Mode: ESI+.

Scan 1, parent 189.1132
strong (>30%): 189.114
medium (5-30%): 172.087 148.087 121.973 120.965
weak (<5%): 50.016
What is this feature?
Ion formula C10H13N4+; adduct and structure open. RT = 8.3 min.
Peak assignments: 148.087 C8H10N3+ (loss of C2H3N); 172.087 C10H10N3+ (loss of NH3); 189.114 precursor

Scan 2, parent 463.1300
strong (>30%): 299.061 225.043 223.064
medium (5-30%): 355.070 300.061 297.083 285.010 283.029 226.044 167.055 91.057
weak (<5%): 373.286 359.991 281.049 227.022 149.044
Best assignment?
Ion formula C23H22F3N2O3S+; adduct and structure open. RT = 8.5 min.
Peak assignments: 91.057 C4H11S+; 283.029 C15H9NO3S+•

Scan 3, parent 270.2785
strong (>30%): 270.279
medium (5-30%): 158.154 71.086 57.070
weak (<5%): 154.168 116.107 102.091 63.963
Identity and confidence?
C17H36NO+; most likely C17H35NO as [M+H]+. No structure assigned. RT = 8.7 min.
Structure candidates for C17H35NO [M+H]+, most likely first: N,N-bis(2-ethylhexyl)formamide, CCCCC(CC)CN(C=O)CC(CC)CCCC 28%; N,N-dioctylformamide, CCCCCCCCN(C=O)CCCCCCCC 6%; N-octylnonanamide, CCCCCCCCNC(=O)CCCCCCCC 4%; something else 62%
Peak assignments: 57.070 C4H9+; 71.086 C5H11+ (loss of C12H25NO); 102.091 C5H12NO+ (loss of C12H24); 116.107 C6H14NO+ (loss of C11H22); 158.154 C9H20NO+ (loss of C8H16); 270.279 precursor

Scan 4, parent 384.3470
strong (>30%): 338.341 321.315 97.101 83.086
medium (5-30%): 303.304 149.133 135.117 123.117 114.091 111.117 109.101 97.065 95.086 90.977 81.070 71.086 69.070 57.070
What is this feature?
C23H46NO3+; most likely C23H45NO3 as [M+H]+. No structure assigned. RT = 9.3 min.
Structure candidates for C23H45NO3 [M+H]+, most likely first: 23-amino-23-oxotricosanoic acid, NC(=O)CCCCCCCCCCCCCCCCCCCCCC(=O)O 14%; something else 86%
Peak assignments: 57.070 C4H9+; 69.070 C5H9+; 71.086 C5H11+; 81.070 C6H9+; 83.086 C6H11+; 95.086 C7H11+; 97.065 C6H9O+; 97.101 C7H13+; 109.101 C8H13+; 111.117 C8H15+; 114.091 C6H12NO+; 123.117 C9H15+; 135.117 C10H15+; 149.133 C11H17+; 303.304 C22H39+ (loss of CH7NO3); 321.315 C22H41O+ (loss of CH5NO2); 338.341 C22H44NO+ (loss of CH2O2)

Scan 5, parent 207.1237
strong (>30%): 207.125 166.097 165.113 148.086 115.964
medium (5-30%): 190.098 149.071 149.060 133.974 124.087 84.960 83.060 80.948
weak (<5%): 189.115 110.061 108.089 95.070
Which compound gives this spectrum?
Ion formula C10H15N4O+; adduct and structure open. RT = 9.9 min.
Peak assignments: 83.060 C4H7N2+ (loss of C6H8N2O); 110.061 C6H8NO+ (loss of C4H7N3); 124.087 C6H10N3+ (loss of C4H5NO); 148.086 C8H10N3+ (loss of C2H5NO); 149.071 C8H9N2O+ (loss of C2H6N2); 165.113 C8H13N4+ (loss of C2H2O); 166.097 C8H12N3O+ (loss of C2H3N); 190.098 C10H12N3O+ (loss of NH3); 207.125 precursor

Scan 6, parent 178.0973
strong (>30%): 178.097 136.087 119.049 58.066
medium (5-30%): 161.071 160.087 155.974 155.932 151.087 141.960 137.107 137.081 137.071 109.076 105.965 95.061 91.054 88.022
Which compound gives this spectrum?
Ion formula C9H12N3O+; adduct and structure open. RT = 9.9 min.
Peak assignments: 58.066 C3H8N+ (loss of C6H4N2O); 91.054 C7H7+ (loss of C2H5N3O); 95.061 C5H7N2+ (loss of C4H5NO); 109.076 C6H9N2+ (loss of C3H3NO); 119.049 C8H7O+ (loss of CH5N3); 136.087 C7H10N3+ (loss of C2H2O); 137.071 C7H9N2O+ (loss of C2H3N); 151.087 C8H11N2O+ (loss of HCN); 160.087 C9H10N3+ (loss of H2O); 161.071 C9H9N2O+ (loss of NH3); 178.097 precursor

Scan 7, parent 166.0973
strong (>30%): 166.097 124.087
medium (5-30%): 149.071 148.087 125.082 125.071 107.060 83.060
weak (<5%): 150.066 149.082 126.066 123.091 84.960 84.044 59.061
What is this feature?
C8H12N3O+; most likely C8H11N3O as [M+H]+. No structure assigned. RT = 10.1 min.
Structure candidates for C8H11N3O [M+H]+, most likely first: N-(2,5-dimethylpyrimidin-4-yl)acetamide, CC(=O)Nc1nc(C)ncc1C (in silico) 9%; CC(=O)Nc1cnc(C)nc1C (in silico) 4%; CC(=O)Nc1nc(C)cnc1C (in silico) 4%; something else 83%
Peak assignments: 59.061 C2H7N2+ (loss of C6H5NO); 83.060 C4H7N2+ (loss of C4H5NO); 107.060 C6H7N2+ (loss of C2H5NO); 124.087 C6H10N3+ (loss of C2H2O); 125.071 C6H9N2O+ (loss of C2H3N); 148.087 C8H10N3+ (loss of H2O); 149.071 C8H9N2O+ (loss of NH3); 166.097 precursor

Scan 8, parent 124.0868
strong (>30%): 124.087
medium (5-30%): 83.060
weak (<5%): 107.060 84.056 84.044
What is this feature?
Ion formula C6H10N3+; adduct and structure open. RT = 10.5 min.
Peak assignments: 83.060 C4H7N2+ (loss of C2H3N); 84.056 C3H6N3+ (loss of C3H4); 107.060 C6H7N2+ (loss of NH3); 124.087 precursor

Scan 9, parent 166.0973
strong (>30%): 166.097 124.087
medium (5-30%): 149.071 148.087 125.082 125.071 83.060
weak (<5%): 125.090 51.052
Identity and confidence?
C8H12N3O+; most likely C8H11N3O as [M+H]+. No structure assigned. RT = 10.6 min.
Structure candidates for C8H11N3O [M+H]+, most likely first: N-(2,5-dimethylpyrimidin-4-yl)acetamide, CC(=O)Nc1nc(C)ncc1C (in silico) 9%; CC(=O)Nc1cnc(C)nc1C (in silico) 4%; CC(=O)Nc1nc(C)cnc1C (in silico) 4%; something else 83%
Peak assignments: 83.060 C4H7N2+ (loss of C4H5NO); 124.087 C6H10N3+ (loss of C2H2O); 125.071 C6H9N2O+ (loss of C2H3N); 148.087 C8H10N3+ (loss of H2O); 149.071 C8H9N2O+ (loss of NH3); 166.097 precursor

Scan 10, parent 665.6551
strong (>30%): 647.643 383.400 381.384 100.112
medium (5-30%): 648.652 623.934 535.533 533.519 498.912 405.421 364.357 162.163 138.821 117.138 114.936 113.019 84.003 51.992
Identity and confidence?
C42H85N2O3+; most likely C42H84N2O3 as [M+H]+. No structure assigned. Class: Fatty Acyls. RT = 11.1 min.
Structure candidates for C42H84N2O3 [M+H]+, most likely first: CCCCCCCCCCCCCCCCCC(=O)NCCCCCCNC(=O)CCCCCCCCCCC(O)CCCCCC (in silico) 18%; CCCCCCCCCCCCCCCCCC(=O)NCCCCCCNC(=O)CC(O)CCCCCCCCCCCCCCC (in silico) 3%; something else 79%
Peak assignments: 100.112 C6H14N+; 117.138 C6H17N2+; 364.357 C24H46NO+; 381.384 C24H49N2O+; 383.400 C24H51N2O+; 405.421 C27H53N2+; 647.643 C42H83N2O2+ (loss of H2O)

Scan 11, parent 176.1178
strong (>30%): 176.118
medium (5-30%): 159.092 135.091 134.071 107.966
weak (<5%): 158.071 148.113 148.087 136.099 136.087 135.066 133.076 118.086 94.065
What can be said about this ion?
Ion formula C10H14N3+; adduct and structure open. RT = 12.7 min.
Peak assignments: 94.065 C6H8N+ (loss of C4H6N2); 133.076 C8H9N2+ (loss of C2H5N); 134.071 C7H8N3+ (loss of C3H6); 135.091 C8H11N2+ (loss of C2H3N); 136.087 C7H10N3+ (loss of C3H4); 136.099 C8H12N2+•; 148.087 C8H10N3+ (loss of C2H4); 159.092 C10H11N2+ (loss of NH3); 176.118 precursor

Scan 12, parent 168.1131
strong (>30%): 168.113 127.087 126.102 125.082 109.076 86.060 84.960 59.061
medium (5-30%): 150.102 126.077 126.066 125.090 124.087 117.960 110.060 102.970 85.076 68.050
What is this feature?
Ion formula C8H14N3O+; adduct and structure open. RT = 12.8 min.
Peak assignments: 59.061 C2H7N2+ (loss of C6H7NO); 68.050 C4H6N+ (loss of C4H8N2O); 85.076 C4H9N2+ (loss of C4H5NO); 86.060 C4H8NO+ (loss of C4H6N2); 109.076 C6H9N2+ (loss of C2H5NO); 110.060 C6H8NO+ (loss of C2H6N2); 124.087 C6H10N3+ (loss of C2H4O); 126.066 C5H8N3O+ (loss of C3H6); 126.102 C6H12N3+ (loss of C2H2O); 127.087 C6H11N2O+ (loss of C2H3N); 150.102 C8H12N3+ (loss of H2O); 168.113 precursor

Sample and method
Instrument: Q Exactive
Study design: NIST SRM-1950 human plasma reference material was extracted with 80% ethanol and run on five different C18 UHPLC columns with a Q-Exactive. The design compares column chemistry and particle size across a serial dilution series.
Sample metadata: run type: blank; method: Kinetex 2.6 um C18
Project: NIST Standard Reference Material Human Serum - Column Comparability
